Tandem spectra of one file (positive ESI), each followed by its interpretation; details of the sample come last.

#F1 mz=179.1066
81.0704  2 (C6H9+ (C5H6O2 lost))
91.0547  4 (C7H7+ (C4H8O2 lost))
93.0703  6 (C7H9+ (C4H6O2 lost))
95.0496  3 (C6H7O+ (C5H8O lost))
105.0702  8 (C8H9+ (C3H6O2 lost))
107.0858  16 (C8H11+ (C3H4O2 lost))
109.0651  3 (C7H9O+ (C4H6O lost))
109.1015  3 (C8H13+ (C3H2O2 lost))
119.0857  9 (C9H11+ (C2H4O2 lost))
121.0650  5 (C8H9O+ (C3H6O lost))
123.0806  3 (C8H11O+ (C3H4O lost))
123.1169  3
133.0648  3 (C9H9O+ (C2H6O lost))
133.1012  32 (C10H13+ (CH2O2 lost))
135.1168  3 (C10H15+ (CO2 lost))
137.0597  4 (C8H9O2+ (C3H6 lost))
137.0961  6 (C9H13O+ (C2H2O lost))
151.0753  4 (C9H11O2+ (C2H4 lost))
151.1116  8 (C10H15O+ (CO lost))
161.0596  2
161.0960  21 (C11H13O+ (H2O lost))
179.1065  100 (precursor)
ID: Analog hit: Dihydrojasmonic Acid | CCCCCC1C(=O)CCC1CC(=O)O | [M+H-2H2O]+ | delta +1.9793 | +O -CH2. That gives C11H15O2+. The scaffold is a hypothesis. RT = 4.2 min

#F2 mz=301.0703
107.0859  1
135.0440  1 (C8H7O2+ (C8H6O4 lost))
139.0025  1
157.1013  1
163.0751  1
171.1167  1
183.1169  1
185.1323  1
199.1116  1
213.0911  1 (C14H13O2+ (C2O4 lost))
213.1271  1
227.1063  1
241.0863  1
241.1220  1
255.1017  1
255.1376  2
273.0391  15 (C14H9O6+ (C2H4 lost))
273.1120  1
273.1482  1
283.1312  1
286.0469  11
301.0704  100 (precursor)
ID: Composition C16H13O6+; not identified further. RT = 4.2 min

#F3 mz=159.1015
55.9352  6
81.0704  100 (C6H9+ (C2H6O3 lost))
99.0808  12 (C6H11O+ (C2H4O2 lost))
109.0651  16 (C7H9O+ (CH6O2 lost))
127.0755  8 (C7H11O2+ (CH4O lost))
128.9508  9
135.9453  5
145.0859  3
146.9613  5
153.9558  3
ID: C8H15O3+; most likely C8H14O3 as [M+H]+. No structure assigned. RT = 4.3 min

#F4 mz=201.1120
67.0549  5 (C5H7+ (C5H10O4 lost))
91.0547  9 (C7H7+ (C3H10O4 lost))
93.0703  10 (C7H9+ (C3H8O4 lost))
95.0860  24 (C7H11+ (C3H6O4 lost))
101.0237  14 (C4H5O3+ (C6H12O lost))
107.0858  3
109.0650  4 (C7H9O+ (C3H8O3 lost))
109.1015  20 (C8H13+ (C2H4O4 lost))
113.0600  5 (C6H9O2+ (C4H8O2 lost))
119.0857  82 (C9H11+ (CH6O4 lost))
123.0806  6 (C8H11O+ (C2H6O3 lost))
137.0597  6 (C8H9O2+ (C2H8O2 lost))
137.0961  100 (C9H13O+ (CH2O2 + H2O lost))
141.0910  3
145.1012  3
147.0804  10 (C10H11O+ (3 H2O lost))
151.0753  3
155.1066  14 (C9H15O2+ (CH2O2 lost))
165.0909  15 (C10H13O2+ (2 H2O lost))
173.0960  6
183.1016  9 (C10H15O3+ (H2O lost))
201.1120  65 (precursor)
ID: Composition C10H17O4+; not identified further. RT = 4.3 min

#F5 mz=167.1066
55.0187  16 (C3H3O+ (C7H12O lost))
79.0548  25 (C6H7+ (C4H8O2 lost))
81.0704  13 (C6H9+ (C4H6O2 lost))
83.0497  17 (C5H7O+ (C5H8O lost))
91.0547  11 (C7H7+ (C3H8O2 lost))
93.0703  47 (C7H9+ (C3H6O2 lost))
95.0860  10 (C7H11+ (C3H4O2 lost))
97.0652  12 (C6H9O+ (C4H6O lost))
105.0702  15 (C8H9+ (C2H6O2 lost))
107.0495  11 (C7H7O+ (C3H8O lost))
107.0859  100 (C8H11+ (C2H4O2 lost))
109.0651  30 (C7H9O+ (C3H6O lost))
121.0650  18 (C8H9O+ (C2H6O lost))
121.1013  63 (C9H13+ (CH2O2 lost))
125.0599  11 (C7H9O2+ (C3H6 lost))
125.0962  24 (C8H13O+ (C2H2O lost))
131.0856  26 (C10H11+ (2 H2O lost))
139.0753  11 (C8H11O2+ (C2H4 lost))
139.1117  29 (C9H15O+ (CO lost))
149.0597  9
149.0961  100 (C10H13O+ (H2O lost))
167.1066  96 (precursor)
ID: Composition C10H15O2+; not identified further. RT = 4.3 min

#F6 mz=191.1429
69.0705  3
85.0653  15 (C5H9O+ (C8H10 lost))
91.0547  3
93.0703  3
105.0702  16 (C8H9+ (C5H10O lost))
107.0858  4 (C8H11+ (C5H8O lost))
109.0651  4
119.0857  11 (C9H11+ (C4H8O lost))
121.0649  3
121.1013  3
131.0856  7 (C10H11+ (C3H8O lost))
133.1012  100 (C10H13+ (C3H6O lost))
135.0804  42 (C9H11O+ (C4H8 lost))
145.1012  7 (C11H13+ (C2H6O lost))
147.1167  74 (C11H15+ (C2H4O lost))
149.0960  3
149.1324  16 (C11H17+ (C2H2O lost))
163.0753  2
163.1116  4
173.0960  2
173.1324  25 (C13H17+ (H2O lost))
191.1429  49 (precursor)
ID: Composition C13H19O+; not identified further. RT = 4.3 min

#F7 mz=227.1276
57.0343  14 (C3H5O+ (C9H14O3 lost))
91.0547  35 (C7H7+ (C5H12O4 lost))
93.0703  13 (C7H9+ (C5H10O4 lost))
95.0496  14 (C6H7O+ (C6H12O3 lost))
97.1016  18 (C7H13+ (C5H6O4 lost))
99.0445  26 (C5H7O2+ (C7H12O2 lost))
107.0859  21 (C8H11+ (C4H8O4 lost))
109.0651  46 (C7H9O+ (C5H10O3 lost))
113.0600  100 (C6H9O2+ (C6H10O2 lost))
121.1013  20 (C9H13+ (C3H6O4 lost))
123.0806  37 (C8H11O+ (C4H8O3 lost))
125.0962  29 (C8H13O+ (C4H6O3 lost))
135.0805  27 (C9H11O+ (C3H8O3 lost))
145.1012  24 (C11H13+ (CH6O4 lost))
149.0961  27 (C10H13O+ (C2H6O3 lost))
163.1116  47 (C11H15O+ (CH2O2 + H2O lost))
167.0702  19 (C9H11O3+ (C3H8O lost))
169.0859  18 (C9H13O3+ (C3H6O lost))
189.1121  15 (C9H17O4+ (C3H2 lost))
191.1065  69 (C12H15O2+ (2 H2O lost))
209.1171  65 (C12H17O3+ (H2O lost))
227.1276  93 (precursor)
ID: C12H19O4+; most likely C12H18O4 as [M+H]+. No structure assigned. RT = 4.3 min

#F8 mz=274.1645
90.9481  4
99.0445  6 (C5H7O2+ (C8H17NO3 lost))
101.0601  29 (C5H9O2+ (C8H15NO3 lost))
109.0651  10 (C7H9O+ (C6H15NO4 lost))
111.0443  27 (C6H7O2+ (C7H17NO3 lost))
111.0807  39 (C7H11O+ (C6H13NO4 lost))
113.0599  49 (C6H9O2+ (C7H15NO3 lost))
147.1168  9 (C11H15+ (C2H9NO5 lost))
151.1117  10 (C10H15O+ (C3H9NO4 lost))
165.1273  4 (C11H17O+ (C2H7NO4 lost))
169.1223  9 (C10H17O2+ (C3H7NO3 lost))
175.1116  15 (C12H15O+ (CH9NO4 lost))
183.1015  4 (C10H15O3+ (C3H9NO2 lost))
183.1379  6 (C11H19O2+ (C2H5NO3 lost))
193.1222  66 (C12H17O2+ (CH7NO3 lost))
203.1065  12 (C13H15O2+ (H9NO3 lost))
211.1327  38 (C12H19O3+ (CH5NO2 lost))
221.1171  45 (C13H17O3+ (2 H2O + NH3 lost))
239.1275  100 (C13H19O4+ (H2O + NH3 lost))
251.0214  4
257.1381  37 (C13H21O5+ (NH3 lost))
274.1646  15 (precursor)
ID: C13H24NO5+; most likely C13H20O5 as [M+NH4]+. No structure assigned. RT = 4.3 min.
Ranked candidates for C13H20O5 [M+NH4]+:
CC1CC(C)(C2OC(=O)C(C)C(O)C2C)OC1=O (37%)
CC(=O)C1(C)CC2(O)CC(C)(C(C)=O)OC2(C)O1 (8%)
other (55%)

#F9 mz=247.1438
131.0857  4
159.0805  4 (C11H11O+ (C3H8N2O lost))
159.1167  6 (C12H15+ (C2H4N2O2 lost))
173.0959  5 (C12H13O+ (C2H6N2O lost))
174.0912  14 (C11H12NO+ (C3H7NO lost))
174.1276  9 (C12H16N+ (C2H3NO2 lost))
176.1069  4 (C11H14NO+ (C3H5NO lost))
187.0753  4 (C12H11O2+ (C2H8N2 lost))
187.1116  7 (C13H15O+ (CH4N2O lost))
188.1070  4
200.0943  4
201.0910  7 (C13H13O2+ (CH6N2 lost))
201.1273  7
202.1225  100 (C13H16NO+ (CH3NO lost))
204.1381  4
212.1069  10 (C14H14NO+ (H2O + NH3 lost))
218.1047  4
219.1012  4
229.1218  5
229.1331  5 (C14H17N2O+ (H2O lost))
230.1174  36 (C14H16NO2+ (NH3 lost))
247.1438  92 (precursor)
ID: Composition C14H19N2O2+; not identified further. RT = 4.3 min

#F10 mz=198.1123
124.0759  100 (C7H10NO+ (C3H6O2 lost))
136.1202  3
138.0550  6 (C7H8NO2+ (C3H8O lost))
138.0913  23 (C8H12NO+ (C2H4O2 lost))
152.1070  11 (C9H14NO+ (CH2O2 lost))
166.0498  5
166.0862  15 (C9H12NO2+ (CH4O lost))
180.1020  3
180.1100  8
180.1380  2
198.1124  67 (precursor)
ID: C10H16NO3+; most likely C10H15NO3 as [M+H]+. No structure assigned. RT = 4.4 min

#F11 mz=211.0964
55.0186  6 (C3H3O+ (C8H12O3 lost))
79.0548  8 (C6H7+ (C5H8O4 lost))
83.0497  7 (C5H7O+ (C6H8O3 lost))
95.0496  9 (C6H7O+ (C5H8O3 lost))
105.0702  8 (C8H9+ (C3H6O4 lost))
109.0651  9 (C7H9O+ (C4H6O3 lost))
111.0443  17
119.0858  14 (C9H11+ (C2H4O4 lost))
123.0806  17 (C8H11O+ (C3H4O3 lost))
133.0648  7
137.0961  13 (C9H13O+ (C2H2O3 lost))
147.0804  34 (C10H11O+ (CH2O2 + H2O lost))
151.0753  64 (C9H11O2+ (C2H4O2 lost))
151.1116  7
165.0910  100 (C10H13O2+ (CH2O2 lost))
169.0858  43
175.0753  10 (C11H11O2+ (2 H2O lost))
179.0702  8
183.1015  14 (C10H15O3+ (CO lost))
193.0859  68 (C11H13O3+ (H2O lost))
193.1221  7
211.0966  39 (precursor)
ID: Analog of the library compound (CC(C(=O)O)=C1CCC2(C)CCC(=O)C(C)C2C1=O); mass difference -54.0470, -C4H6. So [M+H]+ of C11H14O4. The link is tentative. RT = 4.4 min

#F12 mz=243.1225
68.0990  9
111.0444  9 (C6H7O2+ (C6H12O3 lost))
119.0857  10 (C9H11+ (C3H8O5 lost))
123.0806  18 (C8H11O+ (C4H8O4 lost))
137.0960  14 (C9H13O+ (C3H6O4 lost))
147.0804  33 (C10H11O+ (C2H8O4 lost))
151.0754  48 (C9H11O2+ (C3H8O3 lost))
165.0910  84 (C10H13O2+ (C2H6O3 lost))
169.0858  62 (C9H13O3+ (C3H6O2 lost))
172.0868  78
175.0753  11 (C11H11O2+ (CH8O3 lost))
183.1016  33 (C10H15O3+ (C2H4O2 lost))
193.0859  69 (C11H13O3+ (CH6O2 lost))
197.0962  9
197.1175  9 (C11H17O3+ (CH2O2 lost))
197.1324  13
200.0818  22
211.0964  100 (C11H15O4+ (CH4O lost))
215.1067  12
216.0767  88
225.1121  12 (C12H17O4+ (H2O lost))
229.1071  9 (C11H17O5+ (CH2 lost))
ID: Composition C12H19O5+; not identified further. RT = 4.4 min

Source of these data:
Source given for the study: environmental samples
Instrument: QExactive+
Material: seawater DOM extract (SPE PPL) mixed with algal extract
Treatment: DOM plus high algal extract (45 ug)
Study: DOM LCMS Interlab Ring Trial - Lab 9
Repository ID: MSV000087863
